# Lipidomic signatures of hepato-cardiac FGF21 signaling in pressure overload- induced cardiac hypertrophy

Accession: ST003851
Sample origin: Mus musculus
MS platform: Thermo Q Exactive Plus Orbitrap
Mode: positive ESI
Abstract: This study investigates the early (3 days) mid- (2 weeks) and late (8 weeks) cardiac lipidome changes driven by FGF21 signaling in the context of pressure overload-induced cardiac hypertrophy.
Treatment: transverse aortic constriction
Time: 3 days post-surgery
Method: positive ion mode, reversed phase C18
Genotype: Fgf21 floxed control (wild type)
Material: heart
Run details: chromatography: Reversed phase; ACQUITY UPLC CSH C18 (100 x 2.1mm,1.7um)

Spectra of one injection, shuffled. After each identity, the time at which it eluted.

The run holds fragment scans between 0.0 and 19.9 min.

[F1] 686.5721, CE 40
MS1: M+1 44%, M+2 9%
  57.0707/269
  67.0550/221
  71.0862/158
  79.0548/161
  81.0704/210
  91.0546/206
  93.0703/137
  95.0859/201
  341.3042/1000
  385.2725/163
C43H72O5, [M+NH4]+: DG 18:0_22:6 or an isomer (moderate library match). Double-bond positions are not determined. Observed at 795 s.
Fragment ions: m/z 385.2725 C25H37O3+ | m/z 341.3042 C21H41O3+ | m/z 95.0859 C7H11+ | m/z 93.0703 C7H9+ | m/z 91.0546 C7H7+

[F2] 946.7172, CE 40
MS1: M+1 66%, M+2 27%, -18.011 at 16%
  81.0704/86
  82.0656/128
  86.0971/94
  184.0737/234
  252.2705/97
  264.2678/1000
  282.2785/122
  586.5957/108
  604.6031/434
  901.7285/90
Ion C52H100NO13+, likely [M+H]+ of C52H99NO13; structure open. Observed at 807 s.
Fragment ions: m/z 604.6031 C40H78NO2+ | m/z 586.5957 C40H76NO+ | m/z 282.2785 C18H36NO+ | m/z 264.2678 C18H34N+ | m/z 252.2705 C17H34N+ | m/z 184.0737 C9H12O4+• | m/z 86.0971 C5H12N+ | m/z 82.0656 C5H8N+ | m/z 81.0704 C6H9+

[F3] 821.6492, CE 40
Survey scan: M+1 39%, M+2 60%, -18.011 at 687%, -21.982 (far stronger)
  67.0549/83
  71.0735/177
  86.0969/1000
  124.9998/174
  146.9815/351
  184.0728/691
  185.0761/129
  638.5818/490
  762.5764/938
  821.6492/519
Ion C46H91N2NaO6P+, likely [M+Na]+ of C46H91N2O6P; structure open. Observed at 794 s.
Fragment ions: m/z 821.6492 C46H91N2NaO6P+ precursor | m/z 762.5764 C43H82NNaO6P+ (loss of C3H9N) | m/z 86.0969 C5H12N+ | m/z 67.0549 C5H7+

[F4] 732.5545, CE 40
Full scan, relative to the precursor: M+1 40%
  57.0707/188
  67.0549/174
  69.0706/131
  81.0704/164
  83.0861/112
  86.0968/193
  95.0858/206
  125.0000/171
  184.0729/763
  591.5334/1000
The ion is C40H79NO8P+. Observed at 658 s.
Fragment ions: m/z 591.5334 C38H71O4+ | m/z 184.0729 C5H15NO4P+ | m/z 125.0000 C2H6O4P+ | m/z 95.0858 C7H11+ | m/z 86.0968 C5H12N+ | m/z 83.0861 C6H11+ | m/z 81.0704 C6H9+ | m/z 69.0706 C5H9+ | m/z 67.0549 C5H7+ | m/z 57.0707 C4H9+

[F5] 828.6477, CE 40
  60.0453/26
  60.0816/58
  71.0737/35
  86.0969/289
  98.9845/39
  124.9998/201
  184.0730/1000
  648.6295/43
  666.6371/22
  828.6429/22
Tentative composition C47H91NO8P+. Observed at 802 s.
Fragment ions: m/z 828.6429 C47H91NO8P+ precursor | m/z 648.6295 C42H82NO3+ | m/z 184.0730 C5H15NO4P+ | m/z 124.9998 C2H6O4P+ | m/z 86.0969 C5H12N+ | m/z 60.0816 C3H10N+

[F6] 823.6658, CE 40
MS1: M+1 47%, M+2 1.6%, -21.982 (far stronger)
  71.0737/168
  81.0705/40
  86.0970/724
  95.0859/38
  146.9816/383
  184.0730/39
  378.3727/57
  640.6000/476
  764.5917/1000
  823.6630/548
Lipid SM 41:1;O2 (C46H93N2O6P, [M+Na]+); chains and positions are not fixed. Observed at 825 s.
Fragment ions: m/z 823.6630 C46H93N2NaO6P+ precursor | m/z 764.5917 C43H84NNaO6P+ (loss of C3H9N) | m/z 86.0970 C5H12N+ | m/z 81.0705 C6H9+

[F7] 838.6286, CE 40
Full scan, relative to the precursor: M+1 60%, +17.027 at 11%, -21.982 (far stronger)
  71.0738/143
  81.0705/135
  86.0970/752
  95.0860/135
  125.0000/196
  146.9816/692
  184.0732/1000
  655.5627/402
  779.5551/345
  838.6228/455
The ion is C46H90NNaO8P+. Another ion of the same compound would help confirm this. Observed at 811 s.
Fragment ions: m/z 838.6228 C46H90NNaO8P+ precursor | m/z 779.5551 C43H81NaO8P+ (loss of C3H9N) | m/z 146.9816 C2H5NaO4P+ | m/z 95.0860 C7H11+ | m/z 86.0970 C5H12N+ | m/z 81.0705 C6H9+

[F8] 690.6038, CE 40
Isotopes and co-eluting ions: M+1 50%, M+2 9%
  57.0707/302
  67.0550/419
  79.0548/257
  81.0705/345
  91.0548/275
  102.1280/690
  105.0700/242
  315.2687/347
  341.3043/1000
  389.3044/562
The ion is C43H80NO5+. Observed at 835 s.
Fragment ions: m/z 389.3044 C25H41O3+ | m/z 341.3043 C21H41O3+ | m/z 315.2687 C22H35O+ | m/z 105.0700 C8H9+ | m/z 91.0548 C7H7+ | m/z 81.0705 C6H9+ | m/z 79.0548 C6H7+ | m/z 67.0550 C5H7+ | m/z 57.0707 C4H9+

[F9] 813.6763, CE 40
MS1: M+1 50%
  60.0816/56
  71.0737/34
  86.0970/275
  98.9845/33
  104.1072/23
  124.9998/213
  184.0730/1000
Lipid SM 42:2;O2 (C47H93N2O6P, [M+H]+); chains and positions are not fixed. Observed at 816 s.
Fragment ions: m/z 184.0730 C5H15NO4P+ | m/z 124.9998 C2H6O4P+ | m/z 86.0970 C5H12N+ | m/z 60.0816 C3H10N+

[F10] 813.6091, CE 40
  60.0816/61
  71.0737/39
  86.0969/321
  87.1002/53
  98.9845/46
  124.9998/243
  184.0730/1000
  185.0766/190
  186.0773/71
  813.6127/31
The ion is C43H87N2NaO8P+. Another ion of the same compound would help confirm this. Observed at 565 s.
Fragment ions: m/z 813.6127 C43H87N2NaO8P+ precursor | m/z 86.0969 C5H12N+ | m/z 60.0816 C3H10N+

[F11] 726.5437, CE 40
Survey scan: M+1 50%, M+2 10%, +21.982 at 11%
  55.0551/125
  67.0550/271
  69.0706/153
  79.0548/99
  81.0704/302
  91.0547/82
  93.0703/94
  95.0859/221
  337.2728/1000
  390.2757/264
The ion is C41H77NO7P+. Observed at 540 s.
Fragment ions: m/z 390.2757 C20H41NO4P+ | m/z 337.2728 C21H37O3+ | m/z 95.0859 C7H11+ | m/z 93.0703 C7H9+ | m/z 91.0547 C7H7+ | m/z 81.0704 C6H9+ | m/z 79.0548 C6H7+ | m/z 69.0706 C5H9+ | m/z 67.0550 C5H7+ | m/z 55.0551 C4H7+

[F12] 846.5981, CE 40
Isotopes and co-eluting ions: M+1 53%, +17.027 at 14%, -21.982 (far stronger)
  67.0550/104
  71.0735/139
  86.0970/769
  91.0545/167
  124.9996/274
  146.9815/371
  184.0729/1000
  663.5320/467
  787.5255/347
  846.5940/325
The ion is C47H86NNaO8P+. Class: Glycerophospholipids. Observed at 636 s.
Fragment ions: m/z 846.5940 C47H86NNaO8P+ precursor | m/z 787.5255 C44H77NaO8P+ (loss of C3H9N) | m/z 146.9815 C2H5NaO4P+ | m/z 91.0545 C7H7+ | m/z 86.0970 C5H12N+ | m/z 67.0550 C5H7+

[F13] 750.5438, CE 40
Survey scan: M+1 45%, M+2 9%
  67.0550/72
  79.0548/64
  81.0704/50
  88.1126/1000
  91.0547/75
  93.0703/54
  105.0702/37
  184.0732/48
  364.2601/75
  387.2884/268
The ion is C43H77NO7P+. Observed at 565 s.
Fragment ions: m/z 387.2884 C25H39O3+ | m/z 364.2601 C18H39NO4P+ | m/z 184.0732 C5H15NO4P+ | m/z 93.0703 C7H9+ | m/z 91.0547 C7H7+ | m/z 88.1126 C5H14N+ | m/z 81.0704 C6H9+ | m/z 79.0548 C6H7+ | m/z 67.0550 C5H7+

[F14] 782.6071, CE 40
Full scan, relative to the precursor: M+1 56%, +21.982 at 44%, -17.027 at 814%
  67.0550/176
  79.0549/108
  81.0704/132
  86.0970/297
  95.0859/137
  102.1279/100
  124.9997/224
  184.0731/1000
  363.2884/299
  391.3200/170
The ion is C45H85NO7P+. Observed at 823 s.
Fragment ions: m/z 391.3200 C25H43O3+ | m/z 363.2884 C23H39O3+ | m/z 184.0731 C5H15NO4P+ | m/z 124.9997 C2H6O4P+ | m/z 102.1279 C6H16N+ | m/z 95.0859 C7H11+ | m/z 86.0970 C5H12N+ | m/z 81.0704 C6H9+ | m/z 79.0549 C6H7+ | m/z 67.0550 C5H7+

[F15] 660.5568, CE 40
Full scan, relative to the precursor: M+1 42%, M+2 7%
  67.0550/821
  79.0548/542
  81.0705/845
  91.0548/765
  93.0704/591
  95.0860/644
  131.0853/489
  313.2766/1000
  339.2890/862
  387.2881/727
diacylglycerol; DG 38:5; C41H70O5; [M+NH4]+. Sum composition; the individual chains are not resolved. Observed at 698 s.
Fragment ions: m/z 387.2881 C25H39O3+ | m/z 339.2890 C21H39O3+ | m/z 313.2766 C19H37O3+ | m/z 131.0853 C10H11+ | m/z 95.0860 C7H11+ | m/z 93.0704 C7H9+ | m/z 91.0548 C7H7+ | m/z 81.0705 C6H9+ | m/z 79.0548 C6H7+ | m/z 67.0550 C5H7+

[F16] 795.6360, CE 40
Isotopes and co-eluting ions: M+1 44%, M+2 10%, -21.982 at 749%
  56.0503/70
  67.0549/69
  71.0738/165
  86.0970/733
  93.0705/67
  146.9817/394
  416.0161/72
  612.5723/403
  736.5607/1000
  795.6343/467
Ion C44H89N2NaO6P+, likely [M+Na]+ of C44H89N2O6P; structure open. Observed at 772 s.
Fragment ions: m/z 795.6343 C44H89N2NaO6P+ precursor | m/z 736.5607 C41H80NNaO6P+ (loss of C3H9N) | m/z 146.9817 C2H5NaO4P+ | m/z 93.0705 C7H9+ | m/z 86.0970 C5H12N+ | m/z 67.0549 C5H7+ | m/z 56.0503 C3H6N+

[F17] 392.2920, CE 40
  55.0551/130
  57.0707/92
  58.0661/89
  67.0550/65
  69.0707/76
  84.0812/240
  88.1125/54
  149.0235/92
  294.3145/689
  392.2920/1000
The ion is C20H43NO4P+. Observed at 617 s.
Fragment ions: m/z 392.2920 C20H43NO4P+ precursor | m/z 294.3145 C20H40N+ (loss of H3PO4) | m/z 88.1125 C5H14N+ | m/z 84.0812 C5H10N+ | m/z 69.0707 C5H9+ | m/z 67.0550 C5H7+ | m/z 58.0661 C3H8N+ | m/z 57.0707 C4H9+ | m/z 55.0551 C4H7+

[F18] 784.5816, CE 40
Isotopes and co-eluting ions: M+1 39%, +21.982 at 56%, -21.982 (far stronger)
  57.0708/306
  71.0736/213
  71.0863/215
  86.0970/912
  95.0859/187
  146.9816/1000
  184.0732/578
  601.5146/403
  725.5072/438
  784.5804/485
The ion is C42H84NNaO8P+. Class: Glycerophospholipids. Observed at 683 s.
Fragment ions: m/z 784.5804 C42H84NNaO8P+ precursor | m/z 725.5072 C39H75NaO8P+ (loss of C3H9N) | m/z 146.9816 C2H5NaO4P+ | m/z 95.0859 C7H11+ | m/z 86.0970 C5H12N+ | m/z 71.0863 C5H11+ | m/z 57.0708 C4H9+

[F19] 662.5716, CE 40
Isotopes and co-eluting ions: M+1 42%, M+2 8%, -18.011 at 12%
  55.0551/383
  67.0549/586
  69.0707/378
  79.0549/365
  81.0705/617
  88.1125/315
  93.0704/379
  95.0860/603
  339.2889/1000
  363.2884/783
The ion is C41H76NO5+. Observed at 787 s.
Fragment ions: m/z 363.2884 C23H39O3+ | m/z 339.2889 C21H39O3+ | m/z 95.0860 C7H11+ | m/z 93.0704 C7H9+ | m/z 81.0705 C6H9+ | m/z 79.0549 C6H7+ | m/z 69.0707 C5H9+ | m/z 67.0549 C5H7+ | m/z 55.0551 C4H7+

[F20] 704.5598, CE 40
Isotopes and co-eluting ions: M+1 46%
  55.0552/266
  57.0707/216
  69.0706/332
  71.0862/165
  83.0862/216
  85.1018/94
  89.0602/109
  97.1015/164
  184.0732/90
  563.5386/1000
The ion is C39H79NO7P+. Observed at 681 s.
Fragment ions: m/z 563.5386 C37H71O3+ | m/z 184.0732 C5H15NO4P+ | m/z 97.1015 C7H13+ | m/z 85.1018 C6H13+ | m/z 83.0862 C6H11+ | m/z 71.0862 C5H11+ | m/z 69.0706 C5H9+ | m/z 57.0707 C4H9+ | m/z 55.0552 C4H7+

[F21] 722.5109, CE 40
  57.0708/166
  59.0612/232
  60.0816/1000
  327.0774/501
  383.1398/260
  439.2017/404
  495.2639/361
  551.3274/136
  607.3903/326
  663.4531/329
The ion is C43H73KNO5+. Another ion of the same compound would help confirm this. Observed at 574 s.
Fragment ions: m/z 383.1398 C24H24KO2+ | m/z 327.0774 C20H16KO2+ | m/z 60.0816 C3H10N+ | m/z 57.0708 C4H9+

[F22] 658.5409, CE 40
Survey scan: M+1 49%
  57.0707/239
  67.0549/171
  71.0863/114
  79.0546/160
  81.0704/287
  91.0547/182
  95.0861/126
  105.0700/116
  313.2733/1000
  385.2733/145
The ion is C41H72NO5+. Observed at 627 s.
Fragment ions: m/z 385.2733 C25H37O3+ | m/z 313.2733 C19H37O3+ | m/z 105.0700 C8H9+ | m/z 95.0861 C7H11+ | m/z 91.0547 C7H7+ | m/z 81.0704 C6H9+ | m/z 79.0546 C6H7+ | m/z 71.0863 C5H11+ | m/z 67.0549 C5H7+ | m/z 57.0707 C4H9+

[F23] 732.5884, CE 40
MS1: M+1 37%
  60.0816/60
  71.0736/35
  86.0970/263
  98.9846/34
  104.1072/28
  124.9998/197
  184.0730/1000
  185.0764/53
ether phosphatidylcholine; PC O-33:1; C41H82NO7P; [M+H]+. Observed at 551 s.
Fragment ions: m/z 184.0730 C5H15NO4P+ | m/z 124.9998 C2H6O4P+ | m/z 86.0970 C5H12N+ | m/z 60.0816 C3H10N+

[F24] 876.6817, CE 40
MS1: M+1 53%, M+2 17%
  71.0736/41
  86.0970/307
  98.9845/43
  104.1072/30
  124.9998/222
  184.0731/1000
Lipid: PC O-44:6 (C52H94NO7P, [M+H]+). Sum composition; the individual chains are not resolved. Observed at 805 s.
Fragment ions: m/z 184.0731 C5H15NO4P+ | m/z 124.9998 C2H6O4P+ | m/z 98.9845 H4O4P+ | m/z 86.0970 C5H12N+

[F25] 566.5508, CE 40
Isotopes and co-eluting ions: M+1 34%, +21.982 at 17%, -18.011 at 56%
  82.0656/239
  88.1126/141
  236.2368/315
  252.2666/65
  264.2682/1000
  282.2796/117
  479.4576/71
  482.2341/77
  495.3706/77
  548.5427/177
ceramide; Cer 36:1;O2; C36H71NO3; [M+H]+. Observed at 725 s.
Fragment ions: m/z 548.5427 C36H70NO2+ (loss of H2O) | m/z 282.2796 C18H36NO+ | m/z 264.2682 C18H34N+ | m/z 236.2368 C16H30N+ | m/z 88.1126 C5H14N+ | m/z 82.0656 C5H8N+

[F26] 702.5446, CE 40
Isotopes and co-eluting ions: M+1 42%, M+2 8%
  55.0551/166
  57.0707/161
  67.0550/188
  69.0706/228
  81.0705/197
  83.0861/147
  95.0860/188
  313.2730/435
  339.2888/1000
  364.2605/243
Lipid PE O-34:2 (C39H76NO7P, [M+H]+); chains and positions are not fixed. Observed at 664 s.
Fragment ions: m/z 364.2605 C18H39NO4P+ | m/z 339.2888 C21H39O3+ | m/z 313.2730 C19H37O3+ | m/z 95.0860 C7H11+ | m/z 83.0861 C6H11+ | m/z 81.0705 C6H9+ | m/z 69.0706 C5H9+ | m/z 67.0550 C5H7+ | m/z 57.0707 C4H9+ | m/z 55.0551 C4H7+

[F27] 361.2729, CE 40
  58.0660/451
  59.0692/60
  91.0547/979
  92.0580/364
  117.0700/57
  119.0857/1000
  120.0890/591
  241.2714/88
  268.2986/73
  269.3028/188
The ion is C21H38NaO3+. Another ion of the same compound would help confirm this. Observed at 811 s.
Fragment ions: m/z 119.0857 C9H11+ | m/z 117.0700 C9H9+ | m/z 91.0547 C7H7+

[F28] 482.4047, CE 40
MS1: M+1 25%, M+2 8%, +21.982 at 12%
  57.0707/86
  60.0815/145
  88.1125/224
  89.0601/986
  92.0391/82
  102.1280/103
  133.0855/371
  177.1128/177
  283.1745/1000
The ion is C25H56NO7+. Class: Organooxygen compounds. Observed at 788 s.
Fragment ions: m/z 283.1745 C12H27O7+ | m/z 57.0707 C4H9+

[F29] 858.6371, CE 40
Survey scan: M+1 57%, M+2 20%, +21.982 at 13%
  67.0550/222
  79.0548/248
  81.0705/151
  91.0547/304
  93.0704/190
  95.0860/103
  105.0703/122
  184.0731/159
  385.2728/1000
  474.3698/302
The ion is C51H89NO7P+. Observed at 827 s.
Fragment ions: m/z 474.3698 C26H53NO4P+ | m/z 184.0731 C5H15NO4P+ | m/z 105.0703 C8H9+ | m/z 95.0860 C7H11+ | m/z 93.0704 C7H9+ | m/z 91.0547 C7H7+ | m/z 81.0705 C6H9+ | m/z 79.0548 C6H7+ | m/z 67.0550 C5H7+
